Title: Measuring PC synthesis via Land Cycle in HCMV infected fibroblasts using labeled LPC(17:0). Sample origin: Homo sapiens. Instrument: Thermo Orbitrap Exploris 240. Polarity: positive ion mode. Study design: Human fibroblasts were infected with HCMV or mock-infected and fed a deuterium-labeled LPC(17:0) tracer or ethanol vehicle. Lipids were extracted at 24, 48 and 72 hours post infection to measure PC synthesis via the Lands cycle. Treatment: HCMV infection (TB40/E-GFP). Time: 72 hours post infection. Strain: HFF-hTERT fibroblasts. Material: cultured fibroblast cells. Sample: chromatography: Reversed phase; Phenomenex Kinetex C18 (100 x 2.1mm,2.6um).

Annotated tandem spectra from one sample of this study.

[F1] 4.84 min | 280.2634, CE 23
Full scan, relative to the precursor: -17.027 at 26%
  73.9176=4.3%
  82.1003=4.2%
  95.1049=3.7%
  123.1167=4.8% [C9H15+ (loss of C9H19NO)]
  149.8175=3.9%
  235.1328=8.8%
  245.2260=24.5% [C18H29+ (loss of H2O + NH3)]
  263.2368=37.4% [C18H31O+ (loss of NH3)]
  280.2634=100.0% [C18H34NO+ (precursor)]
-> The ion is C18H34NO+. Confidence 1.00.

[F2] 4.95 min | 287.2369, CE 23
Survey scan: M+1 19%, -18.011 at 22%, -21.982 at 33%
  57.9818=0.9%
  126.8967=1.2%
  177.1638=1.8% [C13H21+ (loss of C7H10O)]
  194.9932=1.0%
  232.9902=1.1%
  259.2421=3.6% [C19H31+ (loss of CO)]
  269.2260=2.7% [C20H29+ (loss of H2O)]
  287.2370=100.0% [C20H31O+ (precursor)]
-> The ion is C20H31O+. Confidence 0.99.

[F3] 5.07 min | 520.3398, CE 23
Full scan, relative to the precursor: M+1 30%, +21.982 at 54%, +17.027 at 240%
  71.0964=4.0%
  203.0309=3.9%
  252.1375=4.8% [C17H18NO+]
  376.3009=4.4%
  379.3207=100.0% [C24H43O3+ (loss of C2H8NO4P)]
  395.2560=4.9% [C19H40O6P+ (loss of C7H11NO)]
  449.0375=4.4%
-> Level 3: LPE 21:2 | C26H50NO7P | [M+H]+. The chain is known only by its carbons and double bonds.

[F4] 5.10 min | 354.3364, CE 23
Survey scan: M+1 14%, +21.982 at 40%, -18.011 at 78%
  73.0467=29.9%
  83.0855=16.9% [C6H11+]
  91.0574=23.5%
  97.1011=31.4% [C7H13+]
  111.1169=24.0% [C8H15+]
  270.2826=12.2%
  285.0100=37.0%
  319.3000=38.5% [C22H39O+ (loss of H2O + NH3)]
  337.3092=20.9% [C22H41O2+ (loss of NH3)]
  354.3366=100.0% [C22H44NO2+ (precursor)]
-> The ion is C22H44NO2+. Confidence 0.95.

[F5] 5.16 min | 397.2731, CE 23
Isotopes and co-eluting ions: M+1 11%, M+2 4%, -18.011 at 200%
  57.0700=4.6% [C4H9+]
  81.0698=5.6% [C6H9+]
  127.1119=7.1% [C8H15O+]
  155.1429=7.7% [C10H19O+]
  379.2629=100.0% [C26H35O2+ (loss of H2O)]
  380.2668=2.2%
  397.2733=59.9% [C26H37O3+ (precursor)]
-> The ion is best explained as C26H37O3+.

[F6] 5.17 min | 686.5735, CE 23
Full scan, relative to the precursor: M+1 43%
  89.0598=4.4%
  313.2736=16.0% [C19H37O3+]
  357.0669=5.6%
  412.3103=4.4%
  413.3068=100.0%
  429.0882=5.1%
  430.0883=5.2%
  431.0866=11.7%
  551.5031=19.0% [C35H67O4+ (loss of C8H9NO)]
  651.5366=63.2%
-> diacylglycerol; DG 16:0_24:6; C43H72O5; [M+NH4]+.

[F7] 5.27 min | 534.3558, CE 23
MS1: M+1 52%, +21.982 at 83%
  82.9757=4.4%
  202.0656=6.9%
  321.2183=4.2% [C16H34O4P+]
  323.2914=4.6%
  393.3364=100.0% [C25H45O3+ (loss of C2H8NO4P)]
  489.0996=5.0%
-> lysophosphatidylethanolamine; LPE 22:2; C27H52NO7P; [M+H]+.

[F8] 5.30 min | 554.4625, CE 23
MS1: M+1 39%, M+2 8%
  85.1014=19.9% [C6H13+]
  89.0597=84.9%
  133.0857=96.8%
  177.1120=59.2%
  275.8588=15.6%
  299.2949=26.4% [C19H39O2+]
  327.2007=71.6% [C14H31O8+]
  342.9237=16.6%
  537.4357=100.0% [C29H61O8+ (loss of NH3)]
  554.4675=18.9% [C29H64NO8+ (precursor)]
-> C29H64NO8+; most likely C29H60O8 as [M+NH4]+. No structure assigned. Confidence 0.96.
Chance of each structure for C29H60O8 [M+NH4]+: CCCCCCCCCCCCCCCOCCOCCOCCOCCOCCOCCOCCO: 51% | CC(C)CCCC(C)CCCC(C)CCOCCOCCOCCOCCOCCOCCOCCO: 5% | other: 44%

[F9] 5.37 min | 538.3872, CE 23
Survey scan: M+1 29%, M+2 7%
  64.0242=2.9%
  104.1069=35.6% [C5H14NO+]
  120.9298=2.4%
  184.0732=35.9% [C5H15NO4P+]
  272.9023=2.4%
  295.0313=2.2%
  326.3857=2.5%
  479.2989=4.4%
  520.3771=11.4% [C27H55NO6P+ (loss of H2O)]
  538.3871=100.0% [C27H57NO7P+ (precursor)]
-> Level 3: LPC 19:0 | C27H56NO7P | [M+H]+.

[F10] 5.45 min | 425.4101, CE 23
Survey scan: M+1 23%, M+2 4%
  56.9083=1.3%
  100.1120=4.0% [C6H14N+]
  119.0645=1.4%
  142.1224=5.0% [C8H16NO+]
  159.1491=18.1% [C8H19N2O+]
  366.3739=1.4% [C24H48NO+ (loss of C2H5NO)]
  383.3993=1.8% [C24H51N2O+ (loss of C2H2O)]
  401.7825=1.4%
  407.4000=2.2% [C26H51N2O+ (loss of H2O)]
  425.4100=100.0% [C26H53N2O2+ (precursor)]
-> Best ion formula, uncertain: C26H53N2O2+. Confidence 0.81.

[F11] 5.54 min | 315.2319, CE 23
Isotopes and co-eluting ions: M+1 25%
  109.1012=1.1% [C8H13+]
  133.1015=1.1% [C10H13+ (loss of C11H18O2)]
  159.1168=9.9% [C12H15+ (loss of C9H16O2)]
  173.1324=5.7% [C13H17+ (loss of C8H14O2)]
  185.1326=1.6% [C14H17+ (loss of C7H14O2)]
  241.1583=0.9% [C17H21O+ (loss of C4H10O)]
  253.1949=1.0% [C19H25+ (loss of C2H6O2)]
  255.2106=6.4% [C19H27+ (loss of C2H4O2)]
  283.2061=1.3% [C20H27O+ (loss of CH4O)]
  315.2318=100.0% [C21H31O2+ (precursor)]
-> The ion is C21H31O2+. Confidence 1.00.

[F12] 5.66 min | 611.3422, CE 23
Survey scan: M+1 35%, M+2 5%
  267.0136=5.4% [C11H7O8+]
  285.0240=9.4% [C11H9O9+]
  295.0083=9.2% [C12H7O9+]
  313.0189=100.0% [C12H9O10+]
  323.0759=3.7%
  341.0870=2.9%
  355.0692=2.1%
  356.0708=2.3%
  369.0816=25.7% [C16H17O10+]
  425.1439=5.7% [C20H25O10+ (loss of C12H26O)]
-> Level 4: C32H51O11+.

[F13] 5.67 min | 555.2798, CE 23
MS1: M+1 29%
  239.0186=2.3%
  267.0134=7.6% [C11H7O8+]
  285.0240=12.5% [C11H9O9+]
  295.0082=8.2% [C12H7O9+]
  313.0187=100.0% [C12H9O10+]
  323.0761=4.0%
  331.0295=2.2%
  341.0864=3.0%
  369.0815=19.1% [C16H17O10+ (loss of C12H26O)]
  425.1442=2.8%
-> Best ion formula, uncertain: C28H43O11+. Confidence 0.50.

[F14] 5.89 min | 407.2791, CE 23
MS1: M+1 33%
  152.8580=19.1%
  169.0129=96.1% [C7H5O5+]
  202.0777=74.7%
  277.2159=18.9% [C18H29O2+ (loss of C6H10O3)]
  287.2000=37.0% [C19H27O2+ (loss of C5H12O3)]
  305.1670=20.2%
  305.2113=59.5% [C19H29O3+ (loss of C5H10O2)]
  323.2213=100.0% [C19H31O4+ (loss of C5H8O)]
  343.3559=18.2%
  351.2165=70.7% [C20H31O5+ (loss of C4H8)]
-> Best ion formula, uncertain: C24H39O5+. Confidence 0.73.

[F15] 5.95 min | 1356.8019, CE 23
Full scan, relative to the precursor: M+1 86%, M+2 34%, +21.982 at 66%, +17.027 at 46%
  186.0761=25.8% [C8H12NO4+]
  204.0868=100.0% [C8H14NO5+]
  264.2684=13.6% [C18H34N+]
  274.0920=14.3% [C11H16NO7+]
  292.1029=10.9% [C11H18NO8+]
  366.1397=16.6% [C14H24NO10+]
  502.4992=9.1% [C34H64NO+]
  520.5087=43.8%
  682.5622=15.8%
  1047.6919=8.6% [C54H99N2O17+]
-> C65H118N3O26+; most likely C65H117N3O26 as [M+H]+. No structure assigned. Confidence 0.99.
Chance of each structure for C65H117N3O26 [M+H]+: GM2 d18:1/16:0, CCCCCCCCCCCCCC=CC(O)C(COC1OC(CO)C(OC2OC(CO)C(OC3OC(CO)C(O)C(O)C3NC(C)=O)C(OC3(C(=O)O)CC(O)C(NC(C)=O)C(C(O)C(O)CO)O3)C2O)C(O)C1O)NC(=O)CCCCCCCCCCCCCCC: 47% | GM2 d20:1/14:0, CCCCCCCCCCCCCCCC=CC(O)C(COC1OC(CO)C(OC2OC(CO)C(OC3OC(CO)C(O)C(O)C3NC(C)=O)C(OC3(C(=O)O)CC(O)C(NC(C)=O)C(C(O)C(O)CO)O3)C2O)C(O)C1O)NC(=O)CCCCCCCCCCCCC: 4% | CCCCCCCCCCCCCC=CC(O)C(COC1OC(CO)C(OC2OC(CO)C(OC3OC(COC4(C(=O)O)CC(O)C(NC(C)=O)C(C(O)C(O)CO)O4)C(O)C(O)C3NC(C)=O)C(O)C2O)C(O)C1O)NC(=O)CCCCCCCCCCCCCCC: 4% | other: 45%

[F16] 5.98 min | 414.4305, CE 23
  60.0444=33.9% [C2H6NO+]
  119.0854=7.0%
  189.0155=6.2%
  202.0777=14.6%
  301.1413=29.4%
  302.1445=53.1%
  326.1579=4.8%
  378.4096=4.9% [C26H52N+ (loss of 2 H2O)]
  396.4201=85.6% [C26H54NO+ (loss of H2O)]
  414.4299=100.0% [C26H56NO2+ (precursor)]
-> The ion is C26H56NO2+. Confidence 0.98.
Chance of each structure for C26H52O2 [M+NH4]+: hexacosanoate, CCCCCCCCCCCCCCCCCCCCCCCCCC(=O)O: 18% | other: 82%

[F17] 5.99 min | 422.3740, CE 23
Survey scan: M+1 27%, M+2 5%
  142.1223=1.8% [C8H16NO+]
  159.1490=2.2% [C8H19N2O+]
  202.0776=3.3%
  338.3408=1.3% [C22H44NO+ (loss of C3H4N2O)]
  350.3417=7.0% [C23H44NO+ (loss of C2H4N2O)]
  376.3208=11.4% [C24H42NO2+ (loss of CH6N2)]
  379.3678=3.0% [C24H47N2O+ (loss of HNCO)]
  393.3475=24.2% [C24H45N2O2+ (loss of CH3N)]
  405.3472=2.7% [C25H45N2O2+ (loss of NH3)]
  422.3738=100.0% [C25H48N3O2+ (precursor)]
-> Best ion formula, uncertain: C25H48N3O2+. Confidence 0.77.

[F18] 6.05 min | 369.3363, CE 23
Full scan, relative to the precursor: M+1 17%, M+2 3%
  57.0699=10.5% [C4H9+]
  71.0855=3.0% [C5H11+]
  81.0699=5.0% [C6H9+]
  85.1012=2.0% [C6H13+]
  95.0856=1.8% [C7H11+]
  109.1011=3.2% [C8H13+]
  127.1117=13.1% [C8H15O+]
  202.0782=2.4%
  313.3105=2.5% [C20H41O2+ (loss of C3H4O)]
  369.3366=100.0% [C23H45O3+ (precursor)]
-> The ion is C23H45O3+. Confidence 0.99.

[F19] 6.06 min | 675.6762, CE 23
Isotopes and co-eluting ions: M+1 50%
  303.3053=8.5% [C22H39+]
  321.3156=21.1% [C22H41O+]
  338.3422=100.0% [C22H44NO+]
-> The ion is C44H87N2O2+. Confidence 0.98.

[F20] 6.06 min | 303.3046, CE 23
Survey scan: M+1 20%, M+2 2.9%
  81.0700=2.2% [C6H9+]
  95.0856=2.4% [C7H11+]
  109.1013=2.0% [C8H13+ (loss of C14H26)]
  121.1012=3.7% [C9H13+ (loss of C13H26)]
  135.1169=5.5% [C10H15+ (loss of C12H24)]
  149.1326=4.6% [C11H17+ (loss of C11H22)]
  163.1483=2.5% [C12H19+ (loss of C10H20)]
  177.1640=1.8% [C13H21+ (loss of C9H18)]
  191.1797=1.1% [C14H23+ (loss of C8H16)]
  303.3048=100.0% [C22H39+ (precursor)]
-> The ion is C22H39+. Possibly formed in the source. Confidence 1.00.

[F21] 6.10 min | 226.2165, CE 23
  55.9461=2.5%
  69.0698=4.7% [C5H9+ (loss of C9H19NO)]
  95.0856=3.8% [C7H11+ (loss of C7H17NO)]
  109.1012=4.5% [C8H13+ (loss of C6H15NO)]
  128.1066=2.4% [C7H14NO+ (loss of C7H14)]
  191.1792=17.9% [C14H23+ (loss of H2O + NH3)]
  202.0777=13.7%
  203.0823=3.0%
  209.1899=15.1% [C14H25O+ (loss of NH3)]
  226.2165=100.0% [C14H28NO+ (precursor)]
-> The ion is C14H28NO+. Confidence 0.90.

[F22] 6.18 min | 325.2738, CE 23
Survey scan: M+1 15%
  57.0701=1.8% [C4H9+]
  69.0698=2.6% [C5H9+]
  83.0853=2.6% [C6H11+]
  97.1012=3.4% [C7H13+]
  111.1167=3.2% [C8H15+]
  117.9765=1.7%
  135.1167=3.3% [C10H15+ (loss of C10H22O3)]
  233.2265=2.3% [C17H29+ (loss of C3H8O3)]
  238.8584=1.8%
  325.2735=100.0% [C20H37O3+ (precursor)]
-> Best ion formula, uncertain: C20H37O3+. Confidence 0.52.

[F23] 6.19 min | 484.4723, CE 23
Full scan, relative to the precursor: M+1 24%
  72.9560=0.7%
  133.0859=1.3%
  216.0448=0.8%
  228.2319=2.3% [C14H30NO+]
  255.2319=0.8% [C16H31O2+]
  283.2631=1.7% [C18H35O2+]
  329.3904=0.8%
  484.4719=100.0% [C30H62NO3+ (precursor)]
-> Best ion formula, uncertain: C30H62NO3+. Confidence 0.74.

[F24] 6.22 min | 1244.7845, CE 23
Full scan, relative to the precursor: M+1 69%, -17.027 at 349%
  144.1314=20.5%
  202.0779=100.0% [C16H10+•]
  204.0867=29.2% [C8H14NO5+]
  459.8082=21.7%
  520.5095=49.1%
  611.2214=20.6%
  625.4641=21.5%
  791.4904=26.0% [C39H71N2O14+]
  1006.6644=40.2%
  1189.2590=25.0%
-> The ion is C60H114N3O23+. Another ion of the same compound would help confirm this. Confidence 0.96.

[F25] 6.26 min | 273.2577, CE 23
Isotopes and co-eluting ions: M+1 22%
  95.0854=3.5% [C7H11+ (loss of C13H22)]
  109.1012=4.1% [C8H13+ (loss of C12H20)]
  149.1324=12.2% [C11H17+ (loss of C9H16)]
  163.1481=30.0% [C12H19+ (loss of C8H14)]
  177.1640=7.8% [C13H21+ (loss of C7H12)]
  191.1795=4.3% [C14H23+ (loss of C6H10)]
  202.0776=13.7%
  203.1800=5.1% [C15H23+ (loss of C5H10)]
  217.1949=3.2% [C16H25+ (loss of C4H8)]
  273.2576=100.0% [C20H33+ (precursor)]
-> The ion is C20H33+. Confidence 1.00.

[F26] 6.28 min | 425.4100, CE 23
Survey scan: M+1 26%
  81.0699=10.0% [C6H9+]
  85.0760=57.6% [C4H9N2+]
  86.0601=42.2% [C4H8NO+]
  103.0865=96.1% [C4H11N2O+]
  155.1433=7.3% [C10H19O+]
  202.0774=27.0%
  365.3892=27.5% [C24H49N2+ (loss of C2H4O2)]
  366.3728=6.9% [C24H48NO+ (loss of C2H5NO)]
  407.4001=11.6% [C26H51N2O+ (loss of H2O)]
  425.4098=100.0% [C26H53N2O2+ (precursor)]
-> C26H53N2O2+; most likely C26H52N2O2 as [M+H]+. No structure assigned. Confidence 0.97.

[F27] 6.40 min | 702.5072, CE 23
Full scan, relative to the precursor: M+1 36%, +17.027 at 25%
  184.0733=100.0% [C5H15NO4P+]
  202.0778=5.8%
  702.5071=16.6% [C38H73NO8P+ (precursor)]
-> [M+H]+ of PC 30:2, C38H72NO8P (rule-based lipid annotation).

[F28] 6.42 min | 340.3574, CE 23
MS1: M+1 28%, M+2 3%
  57.0699=51.2% [C4H9+]
  71.0855=54.3% [C5H11+]
  81.0698=45.6% [C6H9+]
  99.0804=99.6% [C6H11O+]
  109.1011=17.9% [C8H13+]
  127.1116=100.0% [C8H15O+]
  173.0959=29.4%
  202.0777=23.6%
  209.1161=7.3%
  340.3577=27.7% [C22H46NO+ (precursor)]
-> Best ion formula, uncertain: C22H46NO+. Confidence 0.85.

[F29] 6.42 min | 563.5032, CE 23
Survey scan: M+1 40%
  81.0699=2.3% [C6H9+]
  83.0855=1.9% [C6H11+]
  95.0856=2.4% [C7H11+]
  97.1011=1.6% [C7H13+]
  109.1011=1.9% [C8H13+]
  123.1167=1.5% [C9H15+]
  237.2213=2.4% [C16H29O+]
  239.2363=1.6% [C16H31O+]
  251.2373=1.6% [C17H31O+]
  563.5036=100.0% [C36H67O4+ (precursor)]
-> The ion is C36H67O4+. Confidence 1.00.

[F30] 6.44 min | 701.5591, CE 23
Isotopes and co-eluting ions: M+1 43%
  184.0732=100.0% [C5H15NO4P+]
  701.5609=3.3% [C39H78N2O6P+ (precursor)]
-> C39H78N2O6P+; most likely C39H77N2O6P as [M+H]+. No structure assigned. Likely class: Sphingolipids. Confidence 0.91.

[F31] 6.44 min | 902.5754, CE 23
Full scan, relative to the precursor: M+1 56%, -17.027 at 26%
  107.8961=14.8%
  202.0780=56.0%
  264.2506=15.6%
  269.2798=16.5%
  339.2889=26.3% [C21H39O3+]
  364.1326=19.2% [C25H18NO2+]
  374.0669=17.4%
  625.5174=100.0%
  731.9018=16.3%
  888.2534=16.8%
-> The ion is C47H85NO13P+. Likely class: Glycerophospholipids. Another ion of the same compound would help confirm this. Confidence 0.96.

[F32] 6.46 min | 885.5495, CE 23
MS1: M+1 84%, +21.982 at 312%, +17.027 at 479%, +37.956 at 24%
  202.0782=7.5%
  219.8886=3.1%
  269.2266=5.0% [C20H29+]
  283.0191=22.3%
  323.0324=5.9% [C14H12O7P+]
  339.2892=28.9% [C21H39O3+]
  625.5184=100.0% [C41H69O4+]
  626.5240=5.2%
  696.7842=3.2%
  817.4932=3.4%
-> C47H82O13P+; most likely C47H81O13P as [M+H]+. No structure assigned. Confidence 0.95.

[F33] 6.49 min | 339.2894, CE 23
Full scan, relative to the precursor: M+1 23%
  57.0699=2.1% [C4H9+]
  83.0855=4.2% [C6H11+]
  95.0856=3.8% [C7H11+]
  97.1010=2.3% [C7H13+]
  135.1169=2.4% [C10H15+]
  202.0777=3.1%
  265.2518=3.3% [C18H33O+ (loss of C3H6O2)]
  304.3078=2.6%
  322.3184=4.1%
  339.2894=100.0% [C21H39O3+ (precursor)]
-> [M+H-H2O]+ of MG 18:1, C21H40O4. Confidence 0.91.

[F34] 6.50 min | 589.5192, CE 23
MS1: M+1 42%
  81.0699=2.2% [C6H9+]
  83.0855=1.8% [C6H11+]
  95.0855=2.5% [C7H11+]
  97.1012=2.3% [C7H13+]
  109.1012=1.8% [C8H13+]
  121.1012=1.9% [C9H13+]
  135.1169=2.2% [C10H15+]
  251.2369=4.0% [C17H31O+]
  265.2526=4.1% [C18H33O+]
  589.5187=100.0% [C38H69O4+ (precursor)]
-> The ion is C38H69O4+. Confidence 0.99.

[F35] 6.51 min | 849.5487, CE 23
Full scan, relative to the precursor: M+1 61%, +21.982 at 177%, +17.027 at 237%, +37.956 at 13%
  120.8345=2.1%
  184.0735=7.9%
  202.0778=7.1%
  283.0190=2.5%
  325.2740=2.3%
  339.2897=5.0% [C21H39O3+]
  589.5187=100.0% [C38H69O4+]
  590.5244=8.3%
  781.4982=7.4%
  849.5609=5.4%
-> C44H82O13P+; most likely C44H81O13P as [M+H]+. No structure assigned. Confidence 0.96.

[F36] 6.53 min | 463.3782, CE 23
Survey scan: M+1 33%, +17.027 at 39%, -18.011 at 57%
  97.1011=7.2% [C7H13+]
  139.0754=13.2% [C8H11O2+]
  177.0909=39.0% [C11H13O2+]
  202.0781=16.5%
  399.3629=9.5% [C28H47O+ (loss of CH2O2 + H2O)]
  403.3566=9.4% [C27H47O2+ (loss of C2H4O2)]
  417.3718=8.5% [C28H49O2+ (loss of CH2O2)]
  427.3573=17.5% [C29H47O2+ (loss of 2 H2O)]
  445.3676=100.0% [C29H49O3+ (loss of H2O)]
  463.3784=80.7% [C29H51O4+ (precursor)]
-> C29H51O4+; most likely C29H50O4 as [M+H]+. No structure assigned. Confidence 0.73.
Chance of each structure for C29H50O4 [M+H]+: CC(=O)C12OC(C)(CCCC(C)CCCC(C)CCCC(C)C)CCC1(O)C(=O)C(C)=C2C: 11% | Alpha-Tocospiro A, CC(=O)C1(O)C(C)=C(C)C(=O)C12CCC(C)(CCCC(C)CCCC(C)CCCC(C)C)O2: 9% | CC1=C(C)C(=O)C2(CCC(C)(O)CCCC(C)CCCC(C)CCCC(C)C)OC2(C)C1=O: 4% | 6-henicosyl-2,4-dihydroxy-3-methylbenzoic acid, CCCCCCCCCCCCCCCCCCCCCc1cc(O)c(C)c(O)c1C(=O)O: 4% | other: 72%

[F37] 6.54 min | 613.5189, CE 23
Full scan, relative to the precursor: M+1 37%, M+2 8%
  81.0698=3.9% [C6H9+]
  95.0855=5.1% [C7H11+]
  109.1011=3.5% [C8H13+]
  119.0855=3.8% [C9H11+]
  203.1794=5.2% [C15H23+]
  253.2525=3.0% [C17H33O+]
  325.2743=3.1% [C20H37O3+]
  327.2895=46.6% [C20H39O3+]
  339.2896=7.7% [C21H39O3+]
  613.5188=100.0% [C40H69O4+ (precursor)]
-> The ion is C40H69O4+. Confidence 0.98.

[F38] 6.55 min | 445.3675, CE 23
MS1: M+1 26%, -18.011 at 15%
  139.0756=6.6% [C8H11O2+]
  177.0910=73.7% [C11H13O2+]
  305.2114=5.5% [C19H29O3+ (loss of C10H20)]
  319.2274=4.9% [C20H31O3+ (loss of C9H18)]
  375.2884=4.5% [C24H39O3+ (loss of C5H10)]
  389.3050=4.7% [C25H41O3+ (loss of C4H8)]
  399.3633=4.8%
  403.3571=16.3% [C27H47O2+ (loss of C2H2O)]
  427.3573=18.1% [C29H47O2+ (loss of H2O)]
  445.3677=100.0% [C29H49O3+ (precursor)]
-> The ion is C29H49O3+. Confidence 0.98.
